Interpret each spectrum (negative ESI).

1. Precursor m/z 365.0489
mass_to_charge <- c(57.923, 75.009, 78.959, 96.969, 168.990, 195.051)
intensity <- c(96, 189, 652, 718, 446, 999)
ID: The ion is C9H18O13P-. Class: Organooxygen compounds. Eluted at 522 s. CE 57.
Peak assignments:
75.009 = C2H3O3-
78.959 = O3P-
96.969 = H2O4P-
168.990 = C3H6O6P-
195.051 = C6H11O7-

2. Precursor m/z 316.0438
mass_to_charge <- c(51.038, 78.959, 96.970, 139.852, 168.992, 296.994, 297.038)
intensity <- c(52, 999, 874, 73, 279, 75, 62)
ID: C8H15NO10P-; most likely C8H16NO10P as [M-H]-. No structure assigned. Eluted at 524 s. CE 57.
Peak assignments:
78.959 = O3P-
96.970 = H2O4P-

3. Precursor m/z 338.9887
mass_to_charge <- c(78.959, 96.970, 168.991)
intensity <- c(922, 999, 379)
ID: The ion is C6H13O12P2-. Eluted at 524 s. CE 57.
Peak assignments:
78.959 = O3P-
96.970 = H2O4P-
168.991 = C3H6O6P-

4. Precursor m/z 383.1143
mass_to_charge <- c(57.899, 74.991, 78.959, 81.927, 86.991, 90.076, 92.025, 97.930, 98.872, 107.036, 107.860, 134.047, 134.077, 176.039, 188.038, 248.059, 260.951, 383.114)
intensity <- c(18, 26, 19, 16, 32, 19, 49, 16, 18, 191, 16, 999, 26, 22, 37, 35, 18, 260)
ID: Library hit: S-adenosylhomocysteine; C14H20N6O5S; [M-H]-; Nc1ncnc2c1ncn2C1OC(CSCCC(N)C(=O)O)C(O)C1O. No standard was run, so an isomer is possible. Eluted at 524 s. CE 57.
Peak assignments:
74.991 = C2H3OS-
86.991 = C3H3OS-
92.025 = C4H2N3-
107.036 = C4H3N4-
134.047 = C5H4N5- deprotonated adenine
383.114 = C14H19N6O5S- (precursor)

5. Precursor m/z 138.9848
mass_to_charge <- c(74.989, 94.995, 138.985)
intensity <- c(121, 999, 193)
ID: C3HF2O4-; most likely C3H2F2O4 as [M-H]-. No structure assigned. Eluted at 526 s. CE 57.
Peak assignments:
74.989 = C2FO2- loss of CHFO2
94.995 = C2HF2O2- loss of CO2
138.985 = C3HF2O4- (precursor)
Ranked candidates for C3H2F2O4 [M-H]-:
2,2-difluoropropanedioic acid, O=C(O)C(F)(F)C(=O)O 45%
something else 55%

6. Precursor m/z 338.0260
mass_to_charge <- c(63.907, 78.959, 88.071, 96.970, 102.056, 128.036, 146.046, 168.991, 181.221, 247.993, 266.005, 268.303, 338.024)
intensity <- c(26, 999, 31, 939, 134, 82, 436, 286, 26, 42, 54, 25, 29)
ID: C8H14NNaO10P-; most likely C8H16NO10P as [M+Na-2H]-. No structure assigned. This ion alone may not settle the call. Eluted at 527 s. CE 57.
Peak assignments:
78.959 = O3P-
96.970 = H2O4P-
102.056 = C4H8NO2-
128.036 = C5H6NO3-
146.046 = C5H8NO4-
266.005 = C5H10NNaO8P- loss of C3H4O2
338.024 = C8H14NNaO10P- (precursor)

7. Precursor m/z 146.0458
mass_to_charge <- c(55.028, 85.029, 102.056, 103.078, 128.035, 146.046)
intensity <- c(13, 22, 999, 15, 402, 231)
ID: The ion is C5H8NO4-. Class: Carboxylic acids and derivatives. Eluted at 528 s. CE 57.
Peak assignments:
102.056 = C4H8NO2- loss of CO2
128.035 = C5H6NO3- loss of H2O
146.046 = C5H8NO4- (precursor)

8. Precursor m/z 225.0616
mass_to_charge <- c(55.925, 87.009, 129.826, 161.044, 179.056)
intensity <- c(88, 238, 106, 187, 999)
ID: The ion is C7H13O8-. Eluted at 529 s. CE 57.
Peak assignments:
87.009 = C3H3O3-
179.056 = C6H11O6- loss of CH2O2

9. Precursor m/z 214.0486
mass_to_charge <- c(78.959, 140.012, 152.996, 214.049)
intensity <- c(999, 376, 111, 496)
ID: The ion is C5H13NO6P-. Eluted at 534 s. CE 57.
Peak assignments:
78.959 = O3P-
140.012 = C2H7NO4P- loss of C3H6O2
152.996 = C3H6O5P- loss of C2H7NO
214.049 = C5H13NO6P- (precursor)

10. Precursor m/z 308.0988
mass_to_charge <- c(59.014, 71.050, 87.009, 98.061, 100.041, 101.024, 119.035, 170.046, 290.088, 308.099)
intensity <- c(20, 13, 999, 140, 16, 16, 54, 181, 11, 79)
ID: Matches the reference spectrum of N-acetylneuraminate. Formula C11H19NO9, ion [M-H]-, structure CC(=O)NC1C(O)CC(O)(C(=O)O)OC1C(O)C(O)CO. Alternative with the same formula: Aceneuramic acid (CC(=O)NC(C(O)CC(=O)C(=O)O)C(O)C(O)C(O)CO). Eluted at 535 s. CE 57.
Peak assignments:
59.014 = C2H3O2-
87.009 = C3H3O3-
98.061 = C5H8NO-
100.041 = C4H6NO2-
101.024 = C4H5O3-
119.035 = C4H7O4-
170.046 = C7H8NO4-
308.099 = C11H18NO9- (precursor)

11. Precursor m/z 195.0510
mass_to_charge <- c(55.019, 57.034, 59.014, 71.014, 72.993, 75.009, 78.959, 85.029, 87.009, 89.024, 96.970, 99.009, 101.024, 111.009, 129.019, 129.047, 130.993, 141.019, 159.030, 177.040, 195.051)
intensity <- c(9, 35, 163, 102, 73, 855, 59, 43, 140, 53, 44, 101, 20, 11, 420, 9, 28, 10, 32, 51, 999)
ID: Formula C6H12O7, ion [M-H]-. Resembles Gluconic acid (O=C(O)C(O)C(O)C(O)C(O)CO) but not peak for peak; possibly an isomer. Regioisomers cannot be ruled out by MS2. Eluted at 536 s. CE 57.
Peak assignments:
57.034 = C3H5O-
59.014 = C2H3O2-
71.014 = C3H3O2-
72.993 = C2HO3-
75.009 = C2H3O3-
85.029 = C4H5O2-
87.009 = C3H3O3-
89.024 = C3H5O3-
99.009 = C4H3O3- loss of C2H8O4
129.019 = C5H5O4- loss of CH6O3
159.030 = C6H7O5- loss of 2 H2O
177.040 = C6H9O6- loss of H2O
195.051 = C6H11O7- (precursor)

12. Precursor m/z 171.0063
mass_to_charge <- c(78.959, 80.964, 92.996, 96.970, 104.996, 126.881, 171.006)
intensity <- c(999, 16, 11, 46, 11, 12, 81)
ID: The ion is C3H8O6P-. Eluted at 537 s. CE 57.
Peak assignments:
78.959 = O3P- loss of C3H8O3
96.970 = H2O4P- loss of C3H6O2
171.006 = C3H8O6P- (precursor)

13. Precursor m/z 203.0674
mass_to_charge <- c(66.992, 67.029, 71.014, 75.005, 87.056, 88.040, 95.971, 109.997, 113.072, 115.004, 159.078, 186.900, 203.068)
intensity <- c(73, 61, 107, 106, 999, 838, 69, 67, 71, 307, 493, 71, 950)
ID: The ion is C7H11N2O5-. Class: Carboxylic acids and derivatives. Eluted at 537 s. CE 57.
Peak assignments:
71.014 = C3H3O2-
87.056 = C3H7N2O-
88.040 = C3H6NO2-
113.072 = C5H9N2O- loss of C2H2O4
115.004 = C4H3O4- loss of C3H8N2O
159.078 = C6H11N2O3- loss of CO2
203.068 = C7H11N2O5- (precursor)

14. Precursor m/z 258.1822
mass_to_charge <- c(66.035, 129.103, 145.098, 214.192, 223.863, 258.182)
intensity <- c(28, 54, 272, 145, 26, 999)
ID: C12H24N3O3-; most likely C12H25N3O3 as [M-H]-. No structure assigned. Class: Carboxylic acids and derivatives. Eluted at 539 s. CE 57.
Peak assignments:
66.035 = C4H4N-
129.103 = C6H13N2O-
145.098 = C6H13N2O2-
214.192 = C11H24N3O- loss of CO2
258.182 = C12H24N3O3- (precursor)
Ranked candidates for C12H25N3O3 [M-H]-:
isoleucyl-lysine, CCC(C)C(N)C(=O)NC(CCCCN)C(=O)O 19%
leucyllysine, CC(C)CC(N)C(=O)NC(CCCCN)C(=O)O 12%
2-amino-6-(6-aminohexanoylamino)hexanoic acid, NCCCCCC(=O)NCCCCC(N)C(=O)O 4%
something else 65%

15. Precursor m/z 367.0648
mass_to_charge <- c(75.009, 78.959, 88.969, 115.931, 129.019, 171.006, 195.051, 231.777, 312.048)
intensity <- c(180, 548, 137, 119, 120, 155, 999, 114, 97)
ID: Tentative composition C9H20O13P-. This ion alone may not settle the call. Eluted at 539 s. CE 57.
Peak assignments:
75.009 = C2H3O3-
78.959 = O3P-
129.019 = C5H5O4-
171.006 = C3H8O6P-
195.051 = C6H11O7-

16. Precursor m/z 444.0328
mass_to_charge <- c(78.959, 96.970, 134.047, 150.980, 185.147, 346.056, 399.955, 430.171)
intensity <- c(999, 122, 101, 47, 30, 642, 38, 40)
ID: C10H16N5O11P2-; most likely C10H17N5O11P2 as [M-H]-. No structure assigned. Eluted at 540 s. CE 57.
Peak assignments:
78.959 = O3P-
96.970 = H2O4P-
134.047 = C5H4N5-
150.980 = C3H4O5P-
346.056 = C10H13N5O7P- loss of H3PO4
Ranked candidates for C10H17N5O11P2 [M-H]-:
Nc1ncnc2c1NC(O)N2C1OC(COP(=O)(O)OP(=O)(O)O)C(O)C1O 12%
NC1=NC(OP(=O)(O)O)c2ncn(C3OC(COP(=O)(O)O)C(O)C3O)c2N1 (in silico) 9%
N=C1Nc2c(ncn2C2OC(COP(=O)(O)OP(=O)(O)O)C(O)C2O)C(O)N1 8%
something else 71%

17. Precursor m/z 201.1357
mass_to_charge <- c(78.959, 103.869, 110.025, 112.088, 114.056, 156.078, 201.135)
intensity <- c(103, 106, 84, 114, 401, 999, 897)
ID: C8H17N4O2-; most likely C8H18N4O2 as [M-H]-. No structure assigned. Eluted at 540 s. CE 57.
Peak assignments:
110.025 = C5H4NO2- loss of C3H13N3
112.088 = C5H10N3- loss of C3H7NO2
114.056 = C5H8NO2- loss of C3H9N3
156.078 = C6H10N3O2- loss of C2H7N
201.135 = C8H17N4O2- (precursor)
Ranked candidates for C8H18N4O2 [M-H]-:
N,N-dimethylarginine, [H]N=C(NCCCC(N)C(=O)O)N(C)C 14%
something else 86%

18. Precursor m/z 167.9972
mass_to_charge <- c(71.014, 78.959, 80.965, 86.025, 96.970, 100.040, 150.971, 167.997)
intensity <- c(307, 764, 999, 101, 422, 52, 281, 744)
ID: [M-H]- of C3H7NO5S: cysteic acid, NC(CS(=O)(=O)O)C(=O)O. Eluted at 540 s. CE 57.
Peak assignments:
71.014 = C3H3O2- loss of H3NO3S
80.965 = HO3S- loss of C3H5NO2
86.025 = C3H4NO2- loss of H2O3S
150.971 = C3H3O5S- loss of NH3
167.997 = C3H6NO5S- (precursor)
Ranked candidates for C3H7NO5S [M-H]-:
cysteic acid, NC(CS(=O)(=O)O)C(=O)O 98%
something else 2%

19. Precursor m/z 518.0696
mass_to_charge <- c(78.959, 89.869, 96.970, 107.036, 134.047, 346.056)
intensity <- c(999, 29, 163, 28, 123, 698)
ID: Level 4: C13H23N5O13P2 | [M-H]-. Eluted at 541 s. CE 57.
Peak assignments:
78.959 = O3P-
96.970 = H2O4P-
134.047 = C5H4N5-
346.056 = C10H13N5O7P-

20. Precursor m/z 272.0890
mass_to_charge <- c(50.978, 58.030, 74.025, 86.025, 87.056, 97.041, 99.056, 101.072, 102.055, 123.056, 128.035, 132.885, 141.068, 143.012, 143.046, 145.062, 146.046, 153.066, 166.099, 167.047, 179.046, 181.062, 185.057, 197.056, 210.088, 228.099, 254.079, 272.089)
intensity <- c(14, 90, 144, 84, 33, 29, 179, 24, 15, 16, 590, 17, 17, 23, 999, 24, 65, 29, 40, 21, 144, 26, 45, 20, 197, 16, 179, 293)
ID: The ion is C10H14N3O6-. Eluted at 543 s. CE 57.
Peak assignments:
58.030 = C2H4NO-
74.025 = C2H4NO2-
86.025 = C3H4NO2-
99.056 = C4H7N2O-
128.035 = C5H6NO3-
143.046 = C5H7N2O3-
146.046 = C5H8NO4-
179.046 = C8H7N2O3- loss of C2H7NO3
185.057 = C7H9N2O4- loss of C3H5NO2
210.088 = C9H12N3O3- loss of CH2O3
254.079 = C10H12N3O5- loss of H2O
272.089 = C10H14N3O6- (precursor)

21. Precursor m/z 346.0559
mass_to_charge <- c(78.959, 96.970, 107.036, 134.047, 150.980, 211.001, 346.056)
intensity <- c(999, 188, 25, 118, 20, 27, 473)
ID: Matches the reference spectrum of adenosine 5'-monophosphate. Formula C10H14N5O7P, ion [M-H]-, structure Nc1ncnc2c1ncn2C1OC(COP(=O)(O)O)C(O)C1O. Could also be 3'-AMP (Nc1ncnc2c1ncn2C1OC(CO)C(OP(=O)(O)O)C1O). Possibly an in-source product of scan 16. Eluted at 544 s. CE 57.
Peak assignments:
78.959 = O3P-
96.970 = H2O4P-
107.036 = C4H3N4-
134.047 = C5H4N5-
150.980 = C3H4O5P-
346.056 = C10H13N5O7P- (precursor)

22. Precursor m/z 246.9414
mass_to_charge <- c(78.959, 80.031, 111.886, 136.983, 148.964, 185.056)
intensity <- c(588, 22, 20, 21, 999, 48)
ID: C3H5O9P2-; most likely C3H6O9P2 as [M-H]-. No structure assigned. Eluted at 547 s. CE 57.
Peak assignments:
78.959 = O3P-
148.964 = C3H2O5P- loss of H3PO4
Ranked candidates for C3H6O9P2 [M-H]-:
2-[hydroxy(phosphonooxy)phosphoryl]oxyprop-2-enoic acid, C=C(OP(=O)(O)OP(=O)(O)O)C(=O)O 22%
cDPG, O=C(O)C1COP(=O)(O)OP(=O)(O)O1 4%
something else 74%

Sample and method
Source: Homo sapiens; Rickettsia parkeri
MS platform: Thermo Q Exactive HF hybrid Orbitrap
Study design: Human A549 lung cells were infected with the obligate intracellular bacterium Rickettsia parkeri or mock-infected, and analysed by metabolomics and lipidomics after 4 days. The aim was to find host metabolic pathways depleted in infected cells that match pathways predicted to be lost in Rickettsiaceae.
Material: A549 cells
Treatment: Rickettsia parkeri infection
Time: 4 days
Strain: A549
Sample: genotype: Rickettsia parkeri & human
Title: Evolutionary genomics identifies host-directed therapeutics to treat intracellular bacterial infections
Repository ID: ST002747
